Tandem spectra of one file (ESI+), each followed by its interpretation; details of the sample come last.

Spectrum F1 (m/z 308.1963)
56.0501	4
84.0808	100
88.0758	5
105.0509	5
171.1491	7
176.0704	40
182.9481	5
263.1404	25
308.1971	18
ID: Composition C16H26N3O3+; not identified further. Retention 2.1 min.
Peaks:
  m/z 56.0501 C3H6N+
  m/z 84.0808 C5H10N+
  m/z 88.0758 C4H10NO+
  m/z 171.1491 C9H19N2O+
  m/z 176.0704 C10H10NO2+
  m/z 308.1971 precursor

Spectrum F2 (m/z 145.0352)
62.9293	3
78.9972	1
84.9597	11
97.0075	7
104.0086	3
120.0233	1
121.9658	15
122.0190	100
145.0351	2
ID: No confident match or formula. Retention 2.2 min.

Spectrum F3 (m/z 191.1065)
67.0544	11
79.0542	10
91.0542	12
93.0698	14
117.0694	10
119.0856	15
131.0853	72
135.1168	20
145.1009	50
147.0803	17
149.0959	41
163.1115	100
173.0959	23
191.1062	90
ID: Composition C12H15O2+; not identified further. Retention 2.7 min.
Peaks:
  m/z 67.0544 C5H7+
  m/z 79.0542 C6H7+
  m/z 91.0542 C7H7+
  m/z 93.0698 C7H9+
  m/z 117.0694 C9H9+
  m/z 119.0856 C9H11+
  m/z 131.0853 C10H11+
  m/z 135.1168 C10H15+
  m/z 145.1009 C11H13+
  m/z 147.0803 C10H11O+
  m/z 149.0959 C10H13O+
  m/z 163.1115 C11H15O+
  m/z 173.0959 C12H13O+
  m/z 191.1062 precursor

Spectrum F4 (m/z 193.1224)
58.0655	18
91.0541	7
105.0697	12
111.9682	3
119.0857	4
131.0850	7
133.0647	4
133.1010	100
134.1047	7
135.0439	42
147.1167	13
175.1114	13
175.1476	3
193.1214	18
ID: Composition C12H17O2+; not identified further. Retention 2.6 min.
Peaks:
  m/z 91.0541 C7H7+
  m/z 105.0697 C8H9+
  m/z 131.0850 C10H11+
  m/z 133.1010 C10H13+
  m/z 135.0439 C8H7O2+
  m/z 147.1167 C11H15+
  m/z 175.1114 C12H15O+
  m/z 193.1214 precursor

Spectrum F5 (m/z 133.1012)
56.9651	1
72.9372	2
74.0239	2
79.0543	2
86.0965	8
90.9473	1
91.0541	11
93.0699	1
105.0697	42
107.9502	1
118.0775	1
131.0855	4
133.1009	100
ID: Level 4: C10H13+. Co-elutes with F4, which gives this ion as a fragment: possibly formed in the source. Retention 2.6 min.
Peaks:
  m/z 79.0543 C6H7+
  m/z 91.0541 C7H7+
  m/z 105.0697 C8H9+
  m/z 133.1009 precursor

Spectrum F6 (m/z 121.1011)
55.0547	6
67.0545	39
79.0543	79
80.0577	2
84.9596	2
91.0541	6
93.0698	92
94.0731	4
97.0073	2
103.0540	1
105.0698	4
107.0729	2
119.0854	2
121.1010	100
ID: Composition C9H13+; not identified further. Possibly formed in the source. Retention 2.7 min.
Peaks:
  m/z 55.0547 C4H7+
  m/z 67.0545 C5H7+
  m/z 79.0543 C6H7+
  m/z 91.0541 C7H7+
  m/z 93.0698 C7H9+
  m/z 121.1010 precursor

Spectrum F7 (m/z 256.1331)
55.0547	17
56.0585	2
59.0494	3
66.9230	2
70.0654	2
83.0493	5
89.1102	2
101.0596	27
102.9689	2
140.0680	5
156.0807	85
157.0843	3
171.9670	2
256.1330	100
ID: Likely formula C16H18NO2 ([M]+, ion C16H18NO2+). Class: Pyridines and derivatives. Retention 2.5 min.
Chance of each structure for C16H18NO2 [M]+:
  18% O=C(O)CCCC[n+]1ccc(-c2ccccc2)cc1 (in silico)
  3% O=C(O)CCCC[n+]1cccc(-c2ccccc2)c1 (in silico)
  79% none of these
Peaks:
  m/z 55.0547 C4H7+
  m/z 83.0493 C5H7O+
  m/z 101.0596 C5H9O2+
  m/z 156.0807 C11H10N+
  m/z 256.1330 precursor

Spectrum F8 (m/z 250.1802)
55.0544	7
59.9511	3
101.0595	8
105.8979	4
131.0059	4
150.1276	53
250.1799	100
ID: Composition C15H24NO2+; not identified further. Retention 2.5 min.
Peaks:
  m/z 55.0544 C4H7+
  m/z 101.0595 C5H9O2+
  m/z 150.1276 C10H16N+
  m/z 250.1799 precursor

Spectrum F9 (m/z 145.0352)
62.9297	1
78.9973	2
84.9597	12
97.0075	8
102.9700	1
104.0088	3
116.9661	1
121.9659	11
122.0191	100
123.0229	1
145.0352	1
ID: Unassigned. Retention 2.0 min.

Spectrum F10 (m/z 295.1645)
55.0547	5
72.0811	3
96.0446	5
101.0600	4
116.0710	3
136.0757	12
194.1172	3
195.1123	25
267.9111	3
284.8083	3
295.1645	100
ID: Composition C15H23N2O4+; not identified further. Retention 1.9 min.
Peaks:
  m/z 55.0547 C4H7+
  m/z 72.0811 C4H10N+
  m/z 96.0446 C5H6NO+
  m/z 101.0600 C5H9O2+
  m/z 116.0710 C5H10NO2+
  m/z 136.0757 C8H10NO+
  m/z 194.1172 C11H16NO2+
  m/z 195.1123 C10H15N2O2+
  m/z 295.1645 precursor

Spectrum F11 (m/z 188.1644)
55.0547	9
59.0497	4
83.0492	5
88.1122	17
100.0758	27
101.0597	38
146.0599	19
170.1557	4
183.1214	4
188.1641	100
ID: Likely formula C10H21NO2 ([M+H]+, ion C10H22NO2+). Retention 1.3 min.
Peaks:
  m/z 55.0547 C4H7+
  m/z 59.0497 C3H7O+
  m/z 83.0492 C5H7O+
  m/z 88.1122 C5H14N+
  m/z 100.0758 C5H10NO+
  m/z 101.0597 C5H9O2+
  m/z 188.1641 precursor

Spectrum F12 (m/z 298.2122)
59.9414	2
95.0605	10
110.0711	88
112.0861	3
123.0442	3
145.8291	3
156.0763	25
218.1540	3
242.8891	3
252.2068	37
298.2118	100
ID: Likely formula C15H27N3O3 ([M+H]+, ion C15H28N3O3+). Class: Carboxylic acids and derivatives. Retention 2.5 min.
Peaks:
  m/z 95.0605 C5H7N2+
  m/z 110.0711 C5H8N3+
  m/z 156.0763 C6H10N3O2+
  m/z 252.2068 C14H26N3O+
  m/z 298.2118 precursor

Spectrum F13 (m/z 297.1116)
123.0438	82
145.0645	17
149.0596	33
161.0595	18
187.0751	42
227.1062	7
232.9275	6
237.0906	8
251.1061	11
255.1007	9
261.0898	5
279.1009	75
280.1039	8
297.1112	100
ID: Composition C18H17O4+; not identified further. Retention 2.7 min.
Peaks:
  m/z 123.0438 C7H7O2+
  m/z 145.0645 C10H9O+
  m/z 149.0596 C9H9O2+
  m/z 161.0595 C10H9O2+
  m/z 187.0751 C12H11O2+
  m/z 227.1062 C15H15O2+
  m/z 237.0906 C16H13O2+
  m/z 251.1061 C17H15O2+
  m/z 255.1007 C16H15O3+
  m/z 261.0898 C18H13O2+
  m/z 279.1009 C18H15O3+
  m/z 297.1112 precursor

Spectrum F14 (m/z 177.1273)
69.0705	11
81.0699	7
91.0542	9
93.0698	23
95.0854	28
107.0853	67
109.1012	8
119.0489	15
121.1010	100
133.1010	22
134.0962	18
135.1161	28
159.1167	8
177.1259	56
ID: Composition C12H17O+; not identified further. Retention 2.7 min.
Peaks:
  m/z 69.0705 C5H9+
  m/z 81.0699 C6H9+
  m/z 91.0542 C7H7+
  m/z 93.0698 C7H9+
  m/z 95.0854 C7H11+
  m/z 107.0853 C8H11+
  m/z 109.1012 C8H13+
  m/z 119.0489 C8H7O+
  m/z 121.1010 C9H13+
  m/z 133.1010 C10H13+
  m/z 135.1161 C10H15+
  m/z 159.1167 C12H15+
  m/z 177.1259 precursor

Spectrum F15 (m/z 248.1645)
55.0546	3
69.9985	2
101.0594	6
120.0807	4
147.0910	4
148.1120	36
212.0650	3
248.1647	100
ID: Composition C15H22NO2+; not identified further. Retention 2.4 min.
Peaks:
  m/z 55.0546 C4H7+
  m/z 101.0594 C5H9O2+
  m/z 120.0807 C8H10N+
  m/z 148.1120 C10H14N+
  m/z 248.1647 precursor

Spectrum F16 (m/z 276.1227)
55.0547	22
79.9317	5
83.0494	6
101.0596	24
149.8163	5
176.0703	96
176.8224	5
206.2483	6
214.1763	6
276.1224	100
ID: Composition C15H18NO4+; not identified further. Retention 2.4 min.
Peaks:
  m/z 55.0547 C4H7+
  m/z 83.0494 C5H7O+
  m/z 101.0596 C5H9O2+
  m/z 176.0703 C10H10NO2+
  m/z 276.1224 precursor

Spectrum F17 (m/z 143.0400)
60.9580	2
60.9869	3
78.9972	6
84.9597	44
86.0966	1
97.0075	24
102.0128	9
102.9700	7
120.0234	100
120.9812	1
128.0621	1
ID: Unassigned. Retention 2.4 min.

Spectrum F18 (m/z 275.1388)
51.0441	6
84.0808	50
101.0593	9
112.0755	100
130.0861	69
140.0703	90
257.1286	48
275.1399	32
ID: Likely formula C15H18N2O3 ([M+H]+, ion C15H19N2O3+). Retention 2.5 min.
Chance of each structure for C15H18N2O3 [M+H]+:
  10% O=C(O)CCCCNCC(=O)c1c[nH]c2ccccc12 (in silico)
  90% none of these
Peaks:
  m/z 84.0808 C5H10N+
  m/z 101.0593 C5H9O2+
  m/z 112.0755 C6H10NO+
  m/z 130.0861 C6H12NO2+
  m/z 140.0703 C7H10NO2+
  m/z 257.1286 C15H17N2O2+
  m/z 275.1399 precursor

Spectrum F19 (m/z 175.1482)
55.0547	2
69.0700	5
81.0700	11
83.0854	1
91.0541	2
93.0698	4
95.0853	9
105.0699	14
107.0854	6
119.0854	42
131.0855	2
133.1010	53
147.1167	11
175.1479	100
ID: Composition C13H19+; not identified further. Retention 2.6 min.
Chance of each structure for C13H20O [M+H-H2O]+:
  12% 2,5,5-trimethyl-1,3,6,7-tetrahydronaphthalen-2-ol, CC1(O)CC=C2C(=CCCC2(C)C)C1
  3% CC1=CC2=CC(O)CC(C)(C)C2CC1 (in silico)
  85% none of these
Peaks:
  m/z 69.0700 C5H9+
  m/z 81.0700 C6H9+
  m/z 93.0698 C7H9+
  m/z 95.0853 C7H11+
  m/z 105.0699 C8H9+
  m/z 107.0854 C8H11+
  m/z 119.0854 C9H11+
  m/z 133.1010 C10H13+
  m/z 147.1167 C11H15+
  m/z 175.1479 precursor

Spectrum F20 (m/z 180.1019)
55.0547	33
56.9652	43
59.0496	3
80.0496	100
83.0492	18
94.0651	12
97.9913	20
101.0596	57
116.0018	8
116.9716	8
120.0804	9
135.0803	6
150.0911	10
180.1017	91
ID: Composition C10H14NO2+; not identified further. Retention 2.4 min.
Chance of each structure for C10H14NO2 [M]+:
  29% carboxybutylpyridinium, O=C(O)CCCC[n+]1ccccc1
  71% none of these
Peaks:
  m/z 55.0547 C4H7+
  m/z 80.0496 C5H6N+
  m/z 83.0492 C5H7O+
  m/z 94.0651 C6H8N+
  m/z 101.0596 C5H9O2+
  m/z 120.0804 C8H10N+
  m/z 135.0803 C9H11O+
  m/z 150.0911 C9H12NO+
  m/z 180.1017 precursor

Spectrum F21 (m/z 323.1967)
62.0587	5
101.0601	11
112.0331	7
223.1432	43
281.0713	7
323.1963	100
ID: Unknown. Retention 2.6 min.

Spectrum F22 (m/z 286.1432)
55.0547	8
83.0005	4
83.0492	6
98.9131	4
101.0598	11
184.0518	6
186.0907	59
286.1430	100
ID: Composition C17H20NO3+; not identified further. Retention 2.2 min.
Peaks:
  m/z 55.0547 C4H7+
  m/z 83.0492 C5H7O+
  m/z 101.0598 C5H9O2+
  m/z 186.0907 C12H12NO+
  m/z 286.1430 precursor

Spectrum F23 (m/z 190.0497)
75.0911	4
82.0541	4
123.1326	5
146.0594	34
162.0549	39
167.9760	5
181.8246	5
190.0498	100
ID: Likely formula C10H7NO3 ([M+H]+, ion C10H8NO3+). Retention 1.3 min.
Chance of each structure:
  27% (7-hydroxyquinolin-2-yl) formate, O=COc1ccc2ccc(O)cc2n1 as [M+H]+
  6% 2-hydroxyisoquinolin-2-ium-6-carboxylic acid, O=C(O)c1ccc2c[n+](O)ccc2c1 as [M]+
  5% 1-hydroxyquinolin-1-ium-5-carboxylic acid, O=C(O)c1cccc2c1ccc[n+]2O as [M]+
  62% none of these
Peaks:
  m/z 146.0594 C9H8NO+
  m/z 162.0549 C9H8NO2+
  m/z 190.0498 precursor

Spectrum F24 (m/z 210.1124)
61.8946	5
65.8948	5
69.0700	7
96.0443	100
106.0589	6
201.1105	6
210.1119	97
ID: Likely formula C11H15NO3 ([M+H]+, ion C11H16NO3+). Retention 1.2 min.
Peaks:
  m/z 69.0700 C5H9+
  m/z 96.0443 C5H6NO+
  m/z 210.1119 precursor

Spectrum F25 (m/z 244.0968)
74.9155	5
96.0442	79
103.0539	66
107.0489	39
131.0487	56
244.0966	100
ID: Composition C14H14NO3+; not identified further. Retention 2.2 min.
Chance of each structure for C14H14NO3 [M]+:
  30% 2-(3-hydroxypyridin-1-ium-1-yl)-3-phenylpropanoate, O=C(O)C(Cc1ccccc1)[n+]1cccc(O)c1
  70% none of these
Peaks:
  m/z 96.0442 C5H6NO+
  m/z 103.0539 C8H7+
  m/z 107.0489 C7H7O+
  m/z 131.0487 C9H7O+
  m/z 244.0966 precursor

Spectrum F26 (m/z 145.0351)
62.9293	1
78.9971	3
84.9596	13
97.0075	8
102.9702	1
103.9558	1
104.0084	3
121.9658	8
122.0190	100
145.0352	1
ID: Unknown. Retention 1.7 min.

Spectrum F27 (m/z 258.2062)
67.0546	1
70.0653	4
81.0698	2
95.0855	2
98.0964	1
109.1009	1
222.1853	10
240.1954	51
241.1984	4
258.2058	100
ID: Likely formula C14H27NO3 ([M+H]+, ion C14H28NO3+). Retention 2.6 min.
Chance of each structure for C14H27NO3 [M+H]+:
  21% CC1NC(CCCCCCCC(=O)O)CCC1O
  79% none of these
Peaks:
  m/z 70.0653 C4H8N+
  m/z 222.1853 C14H24NO+
  m/z 240.1954 C14H26NO2+
  m/z 258.2058 precursor

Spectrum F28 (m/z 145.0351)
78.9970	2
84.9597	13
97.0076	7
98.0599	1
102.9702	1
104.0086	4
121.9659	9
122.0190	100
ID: Unknown. Retention 1.2 min.

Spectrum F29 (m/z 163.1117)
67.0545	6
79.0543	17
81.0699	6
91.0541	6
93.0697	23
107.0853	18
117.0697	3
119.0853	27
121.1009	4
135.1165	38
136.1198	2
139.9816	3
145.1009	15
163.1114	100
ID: Composition C11H15O+; not identified further. Retention 2.7 min.
Peaks:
  m/z 67.0545 C5H7+
  m/z 79.0543 C6H7+
  m/z 81.0699 C6H9+
  m/z 91.0541 C7H7+
  m/z 93.0697 C7H9+
  m/z 107.0853 C8H11+
  m/z 117.0697 C9H9+
  m/z 119.0853 C9H11+
  m/z 121.1009 C9H13+
  m/z 135.1165 C10H15+
  m/z 145.1009 C11H13+
  m/z 163.1114 precursor

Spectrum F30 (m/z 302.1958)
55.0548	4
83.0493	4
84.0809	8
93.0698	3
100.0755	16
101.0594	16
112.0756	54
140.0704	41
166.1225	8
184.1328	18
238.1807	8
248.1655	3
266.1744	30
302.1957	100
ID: Likely formula C15H27NO5 ([M+H]+, ion C15H28NO5+). Retention 2.6 min.
Peaks:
  m/z 55.0548 C4H7+
  m/z 83.0493 C5H7O+
  m/z 84.0809 C5H10N+
  m/z 93.0698 C7H9+
  m/z 100.0755 C5H10NO+
  m/z 101.0594 C5H9O2+
  m/z 112.0756 C6H10NO+
  m/z 140.0704 C7H10NO2+
  m/z 166.1225 C10H16NO+
  m/z 184.1328 C10H18NO2+
  m/z 238.1807 C14H24NO2+
  m/z 248.1655 C15H22NO2+
  m/z 266.1744 C15H24NO3+
  m/z 302.1957 precursor

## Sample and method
Sample origin: Rattus norvegicus
Instrument: Q Exactive
Study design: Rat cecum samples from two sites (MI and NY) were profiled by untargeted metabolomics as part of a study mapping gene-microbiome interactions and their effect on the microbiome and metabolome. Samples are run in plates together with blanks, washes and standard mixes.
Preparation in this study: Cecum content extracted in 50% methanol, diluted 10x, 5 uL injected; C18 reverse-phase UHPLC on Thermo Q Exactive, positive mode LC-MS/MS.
This injection: method: C18 reverse phase, positive mode, Q Exactive; material: cecum; extract: 50% MeOH; setting: site MI
Dataset: CMI - SEED - Cecum Metabolomics
